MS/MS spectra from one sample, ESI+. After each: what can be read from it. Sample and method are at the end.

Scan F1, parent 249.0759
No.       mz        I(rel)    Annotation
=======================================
1         55.0795   70
2         55.0829   82
3         97.0280   174       C5H5O2+
4         121.0645  999       C8H9O+
5         187.0749  252       C12H11O2+ (CH2O3 lost)
6         200.0779  61
7         203.0712  53
8         205.0855  271       C12H13O3+ (CO2 lost)
9         213.0541  245       C13H9O3+ (2 H2O lost)
10        231.0648  737       C13H11O4+ (H2O lost)
Annotation: C13H13O5+; most likely C13H12O5 as [M+H]+. No structure assigned. Retention 5.5 min.

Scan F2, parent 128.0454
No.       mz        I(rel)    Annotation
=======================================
1         55.0809   111
2         55.0839   130
3         57.0444   124       C2H5N2+ (C2HNO2 lost)
4         110.0346  999       C4H4N3O+ (H2O lost)
5         128.0455  100       precursor
Annotation: C4H6N3O2+; most likely C4H5N3O2 as [M+H]+. No structure assigned. Retention 1.9 min.
Structure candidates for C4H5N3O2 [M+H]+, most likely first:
- 5-amino-1H-pyrazole-4-carboxylic acid, Nc1[nH]ncc1C(=O)O: 37%
- 4-amino-1H-imidazole-5-carboxylic acid, Nc1nc[nH]c1C(=O)O: 4%
- none of these: 59%

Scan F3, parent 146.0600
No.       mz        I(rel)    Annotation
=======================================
1         55.0690   125
2         55.0719   202
3         55.0751   155
4         55.0811   164
5         55.0840   360
6         70.9210   76
7         100.0211  310
8         118.0647  715       C8H8N+ (CO lost)
9         119.0487  999       C8H7O+ (HCN lost)
Annotation: Composition C9H8NO+; not identified further. Retention 4.5 min.

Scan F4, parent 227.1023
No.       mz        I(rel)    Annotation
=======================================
1         55.0688   53
2         55.0752   54
3         55.0777   129
4         55.0803   102
5         55.0864   70
6         116.0704  406       C5H10NO2+
7         120.0892  53
8         181.0973  176       C9H13N2O2+ (CH2O2 lost)
9         200.0670  53
10        209.0918  999       C10H13N2O3+ (H2O lost)
Annotation: C10H15N2O4+; most likely C10H14N2O4 as [M+H]+. No structure assigned. Retention 2.3 min.

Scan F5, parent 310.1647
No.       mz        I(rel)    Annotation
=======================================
1         94.8961   27
2         121.0647  76        C8H9O+
3         144.1014  28
4         149.0593  999       C9H9O2+
5         196.7861  28
6         196.8164  27
7         199.2547  32
8         200.0754  47
9         251.0911  719       C13H15O5+ (C3H9N lost)
10        270.2179  42
Annotation: Composition C16H24NO5+; not identified further. Retention 4.7 min.

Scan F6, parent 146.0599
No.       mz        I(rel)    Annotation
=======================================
1         55.0804   48
2         55.0829   83
3         55.0870   46
4         94.8765   33
5         118.0647  73        C8H8N+ (CO lost)
6         120.0783  47
7         128.0492  784       C9H6N+ (H2O lost)
8         146.0597  999       precursor
Annotation: Composition C9H8NO+; not identified further. Retention 5.3 min.

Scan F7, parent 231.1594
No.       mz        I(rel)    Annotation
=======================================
1         55.0741   160
2         55.0772   184
3         55.0802   179
4         55.0861   239
5         149.1322  999       C11H17+ (CH6O4 lost)
6         167.1432  93        C11H19O+ (CH2O2 + H2O lost)
7         177.1268  233       C12H17O+ (3 H2O lost)
8         195.1377  766       C12H19O2+ (2 H2O lost)
9         200.0801  120
10        213.1481  557       C12H21O3+ (H2O lost)
Annotation: C12H23O4+; most likely C12H22O4 as [M+H]+. No structure assigned. Retention 6.4 min.

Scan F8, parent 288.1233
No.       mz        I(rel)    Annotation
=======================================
1         94.8714   28
2         120.0745  33
3         178.0700  50
4         199.2419  30
5         200.0679  64
6         214.0856  208       C13H12NO2+ (C3H6O2 lost)
7         229.1094  999       C14H15NO2+•
8         270.1608  28
9         271.0274  139
10        273.0991  482       C15H15NO4+•
Annotation: Composition C16H18NO4+; not identified further. Retention 2.2 min.

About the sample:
Sample origin: Homo sapiens
Instrument: LTQ Orbitrap
Run details: method: positive ionization, DDA, LTQ Orbitrap; treatment: bilberry (Vaccinium myrtillus) supplement; material: urine; time: 30 min
Dataset: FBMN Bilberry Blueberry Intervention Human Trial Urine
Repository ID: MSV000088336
